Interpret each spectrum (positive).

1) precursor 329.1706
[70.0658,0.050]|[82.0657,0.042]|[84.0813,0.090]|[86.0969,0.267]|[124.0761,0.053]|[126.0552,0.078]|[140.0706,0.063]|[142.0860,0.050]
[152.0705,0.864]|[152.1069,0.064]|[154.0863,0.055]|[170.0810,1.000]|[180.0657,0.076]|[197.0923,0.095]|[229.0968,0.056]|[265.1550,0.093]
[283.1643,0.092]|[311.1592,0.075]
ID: Ion C15H25N2O6+, likely [M+H]+ of C15H24N2O6; structure open. Estimated probability 0.88. RT = 2.9 min.
Peaks:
  70.0658 C4H8N+
  82.0657 C5H8N+
  84.0813 C5H10N+
  86.0969 C5H12N+
  124.0761 C7H10NO+
  126.0552 C6H8NO2+
  140.0706 C7H10NO2+
  142.0860 C7H12NO2+
  152.0705 C8H10NO2+
  152.1069 C9H14NO+
  154.0863 C8H12NO2+
  170.0810 C8H12NO3+
  180.0657 C9H10NO3+
  197.0923 C9H13N2O3+
  229.0968 C13H13N2O2+
  265.1550 C14H21N2O3+ (CH2O2 + H2O lost)
  283.1643 C14H23N2O4+ (CH2O2 lost)
  311.1592 C15H23N2O5+ (H2O lost)

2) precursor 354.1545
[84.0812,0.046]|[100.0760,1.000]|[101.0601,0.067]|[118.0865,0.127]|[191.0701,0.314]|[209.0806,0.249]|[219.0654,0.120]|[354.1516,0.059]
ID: Ion C17H24NO7+, likely [M+H]+ of C17H23NO7; structure open. Likely class: Carboxylic acids and derivatives. Estimated probability 0.71. RT = 2.9 min.
Peaks:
  84.0812 C5H10N+
  100.0760 C5H10NO+
  101.0601 C5H9O2+
  118.0865 C5H12NO2+
  191.0701 C11H11O3+
  209.0806 C11H13O4+
  219.0654 C12H11O4+
  354.1516 C17H24NO7+ precursor

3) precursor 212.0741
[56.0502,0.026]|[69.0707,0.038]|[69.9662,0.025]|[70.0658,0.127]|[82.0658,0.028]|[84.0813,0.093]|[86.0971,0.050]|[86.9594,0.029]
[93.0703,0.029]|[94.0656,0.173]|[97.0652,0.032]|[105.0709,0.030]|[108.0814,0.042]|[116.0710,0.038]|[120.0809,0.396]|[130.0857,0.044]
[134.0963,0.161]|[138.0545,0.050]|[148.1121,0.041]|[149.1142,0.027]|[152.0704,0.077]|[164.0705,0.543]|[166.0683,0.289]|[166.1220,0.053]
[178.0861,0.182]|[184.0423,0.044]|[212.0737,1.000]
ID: Tentative composition C10H14NO2S+. Estimated probability 0.61. RT = 2.9 min.
Peaks:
  56.0502 C3H6N+
  69.0707 C5H9+
  70.0658 C4H8N+
  82.0658 C5H8N+
  84.0813 C5H10N+
  93.0703 C7H9+
  94.0656 C6H8N+
  97.0652 C6H9O+
  105.0709 C8H9+
  108.0814 C7H10N+
  116.0710 C5H10NO2+ (C5H4S lost)
  120.0809 C8H10N+ (C2H4O2S lost)
  130.0857 C6H12NO2+ (C4H2S lost)
  134.0963 C9H12N+ (CH2O2S lost)
  138.0545 C7H8NO2+ (C3H6S lost)
  148.1121 C10H14N+ (O2S lost)
  152.0704 C8H10NO2+ (C2H4S lost)
  164.0705 C9H10NO2+ (CH4S lost)
  166.0683 C9H12NS+ (CH2O2 lost)
  178.0861 C10H12NO2+ (H2S lost)
  184.0423 C8H10NO2S+ (C2H4 lost)
  212.0737 C10H14NO2S+ precursor

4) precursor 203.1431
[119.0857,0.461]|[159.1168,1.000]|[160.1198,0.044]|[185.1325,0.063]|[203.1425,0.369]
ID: Ion formula C14H19O+; adduct and structure open. Estimated probability 0.99. RT = 3.0 min.
Peaks:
  119.0857 C9H11+ (C5H8O lost)
  159.1168 C12H15+ (C2H4O lost)
  185.1325 C14H17+ (H2O lost)
  203.1425 C14H19O+ precursor

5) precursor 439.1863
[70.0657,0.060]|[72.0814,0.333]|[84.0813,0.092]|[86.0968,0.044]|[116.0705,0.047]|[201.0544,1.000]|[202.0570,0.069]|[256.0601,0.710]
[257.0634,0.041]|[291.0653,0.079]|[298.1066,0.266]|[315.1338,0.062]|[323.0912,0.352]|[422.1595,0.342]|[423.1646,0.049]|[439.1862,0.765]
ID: Tentative composition C24H27N2O6+. Estimated probability 0.88. RT = 3.0 min.
Peaks:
  70.0657 C4H8N+
  72.0814 C4H10N+
  84.0813 C5H10N+
  86.0968 C5H12N+
  116.0705 C5H10NO2+
  201.0544 C12H9O3+
  256.0601 C14H10NO4+
  291.0653 C18H11O4+
  298.1066 C17H16NO4+
  315.1338 C17H19N2O4+
  323.0912 C19H15O5+
  422.1595 C24H24NO6+ (NH3 lost)
  439.1862 C24H27N2O6+ precursor

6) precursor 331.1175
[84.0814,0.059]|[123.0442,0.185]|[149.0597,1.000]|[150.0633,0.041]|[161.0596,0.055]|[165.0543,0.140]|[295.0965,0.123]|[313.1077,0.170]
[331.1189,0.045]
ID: Ion C18H19O6+, likely [M+H]+ of C18H18O6; structure open. Likely class: Furanoid lignans. Estimated probability 0.98. RT = 3.0 min.
Possible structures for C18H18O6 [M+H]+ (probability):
  3,4-bis[(3,4-dihydroxyphenyl)methyl]oxolan-2-one, O=C1OCC(Cc2ccc(O)c(O)c2)C1Cc1ccc(O)c(O)c1 (0.13)
  O=C1OCC(Cc2cc(O)cc(O)c2)C1Cc1cc(O)cc(O)c1 (in silico) (0.06)
  not listed (0.81)
Peaks:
  123.0442 C7H7O2+
  149.0597 C9H9O2+
  161.0596 C10H9O2+
  165.0543 C9H9O3+
  295.0965 C18H15O4+ (2 H2O lost)
  313.1077 C18H17O5+ (H2O lost)
  331.1189 C18H19O6+ precursor

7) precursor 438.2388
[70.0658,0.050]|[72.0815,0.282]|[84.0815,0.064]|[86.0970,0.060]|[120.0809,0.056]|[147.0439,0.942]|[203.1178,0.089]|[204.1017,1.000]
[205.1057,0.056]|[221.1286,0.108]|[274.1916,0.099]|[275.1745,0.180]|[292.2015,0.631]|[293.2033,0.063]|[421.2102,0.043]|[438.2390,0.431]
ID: [M+H]+ of C25H31N3O4. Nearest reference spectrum Dicoumaroyl Spermidine, O=C(C=Cc1ccc(O)cc1)NCCCCNCCCNC(=O)C=Cc1ccc(O)cc1; the fit is partial, so an isomer is as likely. Compound class: Benzene and substituted derivatives. RT = 3.0 min.
Peaks:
  72.0815 C4H10N+
  147.0439 C9H7O2+
  203.1178 C12H15N2O+
  204.1017 C12H14NO2+
  221.1286 C12H17N2O2+
  274.1916 C16H24N3O+
  275.1745 C16H23N2O2+
  292.2015 C16H26N3O2+
  438.2390 C25H32N3O4+ precursor

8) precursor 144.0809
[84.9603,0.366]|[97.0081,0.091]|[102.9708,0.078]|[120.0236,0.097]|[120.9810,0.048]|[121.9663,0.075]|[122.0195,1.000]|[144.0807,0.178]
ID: Not annotated. RT = 3.1 min

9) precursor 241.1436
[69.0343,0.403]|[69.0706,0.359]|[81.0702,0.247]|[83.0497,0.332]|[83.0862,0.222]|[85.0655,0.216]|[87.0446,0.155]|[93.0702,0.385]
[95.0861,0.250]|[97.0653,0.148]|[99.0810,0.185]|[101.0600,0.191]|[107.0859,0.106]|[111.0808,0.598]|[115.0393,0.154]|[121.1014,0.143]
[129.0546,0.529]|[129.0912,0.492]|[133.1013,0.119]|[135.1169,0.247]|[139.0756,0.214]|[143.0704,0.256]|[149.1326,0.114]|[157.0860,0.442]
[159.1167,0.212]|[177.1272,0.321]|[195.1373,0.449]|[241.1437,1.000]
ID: Formula only (level 4): ion C13H21O4+; adduct uncertain. RT = 3.1 min.
Peaks:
  69.0343 C4H5O+
  69.0706 C5H9+
  81.0702 C6H9+
  83.0497 C5H7O+
  83.0862 C6H11+
  85.0655 C5H9O+
  87.0446 C4H7O2+
  93.0702 C7H9+
  95.0861 C7H11+
  97.0653 C6H9O+
  99.0810 C6H11O+
  101.0600 C5H9O2+
  107.0859 C8H11+
  111.0808 C7H11O+
  115.0393 C5H7O3+
  121.1014 C9H13+
  129.0546 C6H9O3+
  129.0912 C7H13O2+
  133.1013 C10H13+
  135.1169 C10H15+
  139.0756 C8H11O2+
  143.0704 C7H11O3+ (C6H10O lost)
  149.1326 C11H17+ (C2H4O4 lost)
  157.0860 C8H13O3+ (C5H8O lost)
  159.1167 C12H15+ (CH6O4 lost)
  177.1272 C12H17O+ (CH2O2 + H2O lost)
  195.1373 C12H19O2+ (CH2O2 lost)
  241.1437 C13H21O4+ precursor

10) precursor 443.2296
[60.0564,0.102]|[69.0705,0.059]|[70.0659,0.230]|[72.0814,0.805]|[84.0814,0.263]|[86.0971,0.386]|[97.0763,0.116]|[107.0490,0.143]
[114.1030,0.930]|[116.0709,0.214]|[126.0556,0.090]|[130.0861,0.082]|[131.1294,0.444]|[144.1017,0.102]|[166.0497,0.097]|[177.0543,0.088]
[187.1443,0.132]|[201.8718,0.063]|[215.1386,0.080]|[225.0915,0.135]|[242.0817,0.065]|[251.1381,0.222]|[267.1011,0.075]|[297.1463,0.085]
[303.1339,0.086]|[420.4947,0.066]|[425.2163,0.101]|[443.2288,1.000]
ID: Ion C23H31N4O5+, likely [M+H]+ of C23H30N4O5; structure open. Estimated probability 0.93. RT = 3.1 min.
Peaks:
  69.0705 C5H9+
  70.0659 C4H8N+
  72.0814 C4H10N+
  84.0814 C5H10N+
  86.0971 C5H12N+
  97.0763 C5H9N2+
  107.0490 C7H7O+
  114.1030 C5H12N3+
  116.0709 C5H10NO2+
  126.0556 C6H8NO2+
  130.0861 C6H12NO2+
  131.1294 C5H15N4+
  144.1017 C7H14NO2+
  166.0497 C8H8NO3+
  177.0543 C10H9O3+
  187.1443 C9H19N2O2+
  215.1386 C10H19N2O3+
  225.0915 C15H13O2+
  242.0817 C14H12NO3+
  251.1381 C13H19N2O3+
  267.1011 C17H15O3+
  297.1463 C14H21N2O5+
  303.1339 C16H19N2O4+
  443.2288 C23H31N4O5+ precursor

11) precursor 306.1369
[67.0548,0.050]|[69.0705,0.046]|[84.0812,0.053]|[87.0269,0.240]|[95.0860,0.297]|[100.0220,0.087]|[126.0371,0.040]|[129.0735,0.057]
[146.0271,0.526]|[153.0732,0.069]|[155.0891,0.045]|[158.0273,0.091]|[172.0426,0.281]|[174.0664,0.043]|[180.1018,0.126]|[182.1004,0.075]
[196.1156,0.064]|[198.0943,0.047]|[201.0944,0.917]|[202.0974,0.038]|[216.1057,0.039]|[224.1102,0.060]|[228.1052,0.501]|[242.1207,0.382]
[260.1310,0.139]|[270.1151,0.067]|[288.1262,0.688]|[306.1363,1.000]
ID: Ion C13H24NO5S+, likely [M+H]+ of C13H23NO5S; structure open. Likely class: Carboxylic acids and derivatives. Estimated probability 0.98. RT = 3.1 min.
Peaks:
  67.0548 C5H7+
  69.0705 C5H9+
  84.0812 C5H10N+
  87.0269 C4H7S+
  95.0860 C7H11+
  100.0220 C4H6NS+
  126.0371 C6H8NS+
  129.0735 C7H13S+
  146.0271 C5H8NO2S+
  153.0732 C9H13S+
  155.0891 C9H15S+
  158.0273 C6H8NO2S+
  172.0426 C7H10NO2S+
  180.1018 C10H14NO2+
  182.1004 C10H16NS+
  196.1156 C11H18NS+
  198.0943 C10H16NOS+
  201.0944 C10H17O2S+
  216.1057 C10H18NO2S+ (C3H6O3 lost)
  224.1102 C12H18NOS+ (CH6O4 lost)
  228.1052 C11H18NO2S+ (C2H6O3 lost)
  242.1207 C12H20NO2S+ (CH2O2 + H2O lost)
  260.1310 C12H22NO3S+ (CH2O2 lost)
  270.1151 C13H20NO3S+ (2 H2O lost)
  288.1262 C13H22NO4S+ (H2O lost)
  306.1363 C13H24NO5S+ precursor

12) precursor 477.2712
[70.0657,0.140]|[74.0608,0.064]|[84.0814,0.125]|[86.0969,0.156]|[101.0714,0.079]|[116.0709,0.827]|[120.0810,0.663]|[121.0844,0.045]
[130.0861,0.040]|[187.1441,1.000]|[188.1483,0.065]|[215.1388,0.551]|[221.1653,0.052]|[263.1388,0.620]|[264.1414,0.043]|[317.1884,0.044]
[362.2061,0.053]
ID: Ion C24H37N4O6+, likely [M+H]+ of C24H36N4O6; structure open. Likely class: Polypeptides. Estimated probability 0.99. RT = 3.1 min.
Possible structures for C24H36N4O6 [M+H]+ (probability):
  CCC(C)C(NC(=O)C(N)C(C)O)C(=O)NC(Cc1ccccc1)C(=O)N1CCCC1C(=O)O (in silico) (0.19)
  CC(C)CC(NC(=O)C(N)C(C)O)C(=O)NC(Cc1ccccc1)C(=O)N1CCCC1C(=O)O (in silico) (0.03)
  not listed (0.78)
Peaks:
  70.0657 C4H8N+
  74.0608 C3H8NO+
  84.0814 C5H10N+
  86.0969 C5H12N+
  101.0714 C4H9N2O+
  116.0709 C5H10NO2+
  120.0810 C8H10N+
  130.0861 C6H12NO2+
  187.1441 C9H19N2O2+
  215.1388 C10H19N2O3+
  221.1653 C13H21N2O+
  263.1388 C14H19N2O3+
  362.2061 C19H28N3O4+

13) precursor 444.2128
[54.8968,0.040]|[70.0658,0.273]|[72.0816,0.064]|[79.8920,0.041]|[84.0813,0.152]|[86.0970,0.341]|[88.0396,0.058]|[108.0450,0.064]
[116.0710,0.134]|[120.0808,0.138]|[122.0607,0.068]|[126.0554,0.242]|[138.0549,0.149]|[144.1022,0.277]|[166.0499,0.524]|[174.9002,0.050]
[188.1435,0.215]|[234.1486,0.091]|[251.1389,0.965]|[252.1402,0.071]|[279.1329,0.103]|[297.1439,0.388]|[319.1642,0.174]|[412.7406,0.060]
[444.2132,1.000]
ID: Ion C23H30N3O6+, likely [M+H]+ of C23H29N3O6; structure open. Likely class: Carboxylic acids and derivatives. Estimated probability 0.92. RT = 3.1 min.
Peaks:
  70.0658 C4H8N+
  72.0816 C4H10N+
  84.0813 C5H10N+
  86.0970 C5H12N+
  88.0396 C3H6NO2+
  108.0450 C6H6NO+
  116.0710 C5H10NO2+
  120.0808 C8H10N+
  122.0607 C7H8NO+
  126.0554 C6H8NO2+
  138.0549 C7H8NO2+
  144.1022 C7H14NO2+
  166.0499 C8H8NO3+
  188.1435 C13H18N+
  234.1486 C14H20NO2+
  251.1389 C13H19N2O3+
  279.1329 C14H19N2O4+
  297.1439 C14H21N2O5+
  319.1642 C17H23N2O4+
  444.2132 C23H30N3O6+ precursor

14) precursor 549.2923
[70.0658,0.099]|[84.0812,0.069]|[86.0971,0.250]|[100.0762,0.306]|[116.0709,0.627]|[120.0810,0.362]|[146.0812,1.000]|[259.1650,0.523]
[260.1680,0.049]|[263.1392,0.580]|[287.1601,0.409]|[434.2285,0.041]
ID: Ion C27H41N4O8+, likely [M+H]+ of C27H40N4O8; structure open. Estimated probability 0.98. RT = 3.2 min.
Peaks:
  70.0658 C4H8N+
  84.0812 C5H10N+
  86.0971 C5H12N+
  100.0762 C5H10NO+
  116.0709 C5H10NO2+
  120.0810 C8H10N+
  146.0812 C6H12NO3+
  259.1650 C12H23N2O4+
  263.1392 C14H19N2O3+
  287.1601 C13H23N2O5+
  434.2285 C22H32N3O6+

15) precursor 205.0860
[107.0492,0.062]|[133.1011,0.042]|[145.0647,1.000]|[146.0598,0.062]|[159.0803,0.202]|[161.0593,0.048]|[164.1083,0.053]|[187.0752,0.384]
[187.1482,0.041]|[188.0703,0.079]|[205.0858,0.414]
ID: Ion formula C12H13O3+; adduct and structure open. Estimated probability 1.00. RT = 3.3 min.
Peaks:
  107.0492 C7H7O+ (C5H6O2 lost)
  133.1011 C10H13+ (C2O3 lost)
  145.0647 C10H9O+ (C2H4O2 lost)
  159.0803 C11H11O+ (CH2O2 lost)
  161.0593 C10H9O2+ (C2H4O lost)
  187.0752 C12H11O2+ (H2O lost)
  205.0858 C12H13O3+ precursor

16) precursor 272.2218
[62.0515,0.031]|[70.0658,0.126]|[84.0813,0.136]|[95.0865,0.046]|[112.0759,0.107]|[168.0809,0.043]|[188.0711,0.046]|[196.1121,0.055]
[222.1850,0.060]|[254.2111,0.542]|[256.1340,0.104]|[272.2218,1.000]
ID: Ion formula C15H30NO3+; adduct and structure open. Estimated probability 0.98. RT = 3.3 min.
Peaks:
  70.0658 C4H8N+
  84.0813 C5H10N+
  95.0865 C7H11+
  112.0759 C6H10NO+
  222.1850 C14H24NO+ (CH6O2 lost)
  254.2111 C15H28NO2+ (H2O lost)
  272.2218 C15H30NO3+ precursor

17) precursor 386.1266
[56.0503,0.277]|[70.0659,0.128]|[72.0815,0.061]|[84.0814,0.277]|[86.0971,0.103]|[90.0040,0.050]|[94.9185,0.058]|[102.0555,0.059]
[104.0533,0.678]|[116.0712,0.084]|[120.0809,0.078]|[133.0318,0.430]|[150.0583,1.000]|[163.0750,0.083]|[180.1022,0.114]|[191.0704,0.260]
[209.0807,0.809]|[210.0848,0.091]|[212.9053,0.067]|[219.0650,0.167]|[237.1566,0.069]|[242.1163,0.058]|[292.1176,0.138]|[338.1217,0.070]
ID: Ion C17H24NO7S+, likely [M+H]+ of C17H23NO7S; structure open. Likely class: Carboxylic acids and derivatives. Estimated probability 0.97. RT = 3.3 min.
Peaks:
  56.0503 C3H6N+
  70.0659 C4H8N+
  72.0815 C4H10N+
  84.0814 C5H10N+
  86.0971 C5H12N+
  102.0555 C4H8NO2+
  104.0533 C4H10NS+
  116.0712 C5H10NO2+
  120.0809 C8H10N+
  133.0318 C5H9O2S+
  150.0583 C5H12NO2S+
  163.0750 C10H11O2+
  180.1022 C10H14NO2+
  191.0704 C11H11O3+
  209.0807 C11H13O4+
  219.0650 C12H11O4+
  292.1176 C15H18NO5+ (C2H6O2S lost)

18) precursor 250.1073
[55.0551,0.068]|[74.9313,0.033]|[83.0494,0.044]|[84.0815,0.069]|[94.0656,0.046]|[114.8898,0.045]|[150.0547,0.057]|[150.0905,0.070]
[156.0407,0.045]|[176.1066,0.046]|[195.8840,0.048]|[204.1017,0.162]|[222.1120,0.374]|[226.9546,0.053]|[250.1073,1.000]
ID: Tentative composition C13H16NO4+. Estimated probability 0.74. RT = 3.4 min.
Possible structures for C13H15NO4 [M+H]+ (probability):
  Erinacerin M, CC(=O)c1cn2c(cc1=O)COC(=O)C2C(C)C (0.13)
  not listed (0.87)
Peaks:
  55.0551 C4H7+
  83.0494 C5H7O+
  84.0815 C5H10N+
  94.0656 C6H8N+
  150.0547 C8H8NO2+
  176.1066 C11H14NO+ (C2H2O3 lost)
  204.1017 C12H14NO2+ (CH2O2 lost)
  222.1120 C12H16NO3+ (CO lost)
  250.1073 C13H16NO4+ precursor

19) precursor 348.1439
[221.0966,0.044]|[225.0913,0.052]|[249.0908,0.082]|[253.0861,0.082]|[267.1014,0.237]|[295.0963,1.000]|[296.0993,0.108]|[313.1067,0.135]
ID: Ion C18H22NO6+, likely [M+NH4]+ of C18H18O6; structure open. Estimated probability 0.96. RT = 3.4 min.
Possible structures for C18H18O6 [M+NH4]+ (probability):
  O=C(O)CCc1ccc(O)c(-c2cc(CCC(=O)O)ccc2O)c1 (0.09)
  2,2-bis(3-hydroxyphenyl)hexanedioic acid, O=C(O)CCCC(C(=O)O)(c1cccc(O)c1)c1cccc(O)c1 (0.04)
  O=C(O)CCc1cccc(O)c1-c1c(O)cccc1CCC(=O)O (in silico) (0.03)
  not listed (0.84)
Peaks:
  221.0966 C16H13O+
  225.0913 C15H13O2+
  249.0908 C17H13O2+ (CH9NO4 lost)
  253.0861 C16H13O3+ (C2H9NO3 lost)
  267.1014 C17H15O3+ (CH7NO3 lost)
  295.0963 C18H15O4+ (2 H2O + NH3 lost)
  313.1067 C18H17O5+ (H2O + NH3 lost)

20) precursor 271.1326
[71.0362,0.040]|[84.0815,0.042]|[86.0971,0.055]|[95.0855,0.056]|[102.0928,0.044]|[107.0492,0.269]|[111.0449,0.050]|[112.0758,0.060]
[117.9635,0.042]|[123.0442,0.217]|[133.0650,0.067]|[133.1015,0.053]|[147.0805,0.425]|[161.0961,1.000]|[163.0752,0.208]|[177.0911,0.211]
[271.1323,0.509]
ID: Ion formula C17H19O3+; adduct and structure open. Estimated probability 1.00. RT = 3.5 min.
Peaks:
  95.0855 C7H11+
  107.0492 C7H7O+
  111.0449 C6H7O2+
  123.0442 C7H7O2+
  133.0650 C9H9O+
  133.1015 C10H13+
  147.0805 C10H11O+
  161.0961 C11H13O+
  163.0752 C10H11O2+
  177.0911 C11H13O2+ (C6H6O lost)
  271.1323 C17H19O3+ precursor

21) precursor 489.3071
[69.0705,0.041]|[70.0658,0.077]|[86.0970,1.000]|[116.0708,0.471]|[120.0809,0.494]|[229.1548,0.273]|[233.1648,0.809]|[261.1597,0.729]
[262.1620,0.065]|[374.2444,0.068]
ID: Ion C26H41N4O5+, likely [M+H]+ of C26H40N4O5; structure open. Likely class: Polypeptides. Estimated probability 0.99. RT = 3.5 min.
Possible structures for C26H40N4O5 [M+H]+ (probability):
  CCC(C)C(N)C(=O)NC(Cc1ccccc1)C(=O)NC(C(=O)N1CCCC1C(=O)O)C(C)CC (in silico) (0.09)
  CCC(C)C(N)C(=O)NC(Cc1ccccc1)C(=O)NC(CC(C)C)C(=O)N1CCCC1C(=O)O (in silico) (0.03)
  CCC(C)C(NC(=O)C(Cc1ccccc1)NC(=O)C(N)CC(C)C)C(=O)N1CCCC1C(=O)O (in silico) (0.03)
  not listed (0.85)
Peaks:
  69.0705 C5H9+
  70.0658 C4H8N+
  86.0970 C5H12N+
  116.0708 C5H10NO2+
  120.0809 C8H10N+
  229.1548 C11H21N2O3+
  233.1648 C14H21N2O+
  261.1597 C15H21N2O2+
  374.2444 C21H32N3O3+

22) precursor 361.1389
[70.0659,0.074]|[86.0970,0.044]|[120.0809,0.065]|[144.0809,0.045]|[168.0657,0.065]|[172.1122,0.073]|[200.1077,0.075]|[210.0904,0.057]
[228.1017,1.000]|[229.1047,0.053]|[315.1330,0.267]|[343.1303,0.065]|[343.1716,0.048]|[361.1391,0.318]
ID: Ion C18H21N2O6+, likely [M+H]+ of C18H20N2O6; structure open. Likely class: Carboxylic acids and derivatives. Estimated probability 0.78. RT = 3.5 min.
Peaks:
  70.0659 C4H8N+
  86.0970 C5H12N+
  120.0809 C8H10N+
  144.0809 C10H10N+
  168.0657 C8H10NO3+
  172.1122 C12H14N+
  200.1077 C13H14NO+
  228.1017 C14H14NO2+
  315.1330 C17H19N2O4+ (CH2O2 lost)
  343.1303 C18H19N2O5+ (H2O lost)
  361.1391 C18H21N2O6+ precursor

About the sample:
Organism: Rattus norvegicus
Instrument: Q Exactive
Time: time point 1
Extract: methanol-water methanol-water (1:1)
Latitude and longitude as deposited: 42.06 N, 87.67 W
Method: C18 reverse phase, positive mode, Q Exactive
Material: feces
Strain: Sprague Dawley
Treatment: control diet
Project: ONR Primary - Stool and Plasma
Tags: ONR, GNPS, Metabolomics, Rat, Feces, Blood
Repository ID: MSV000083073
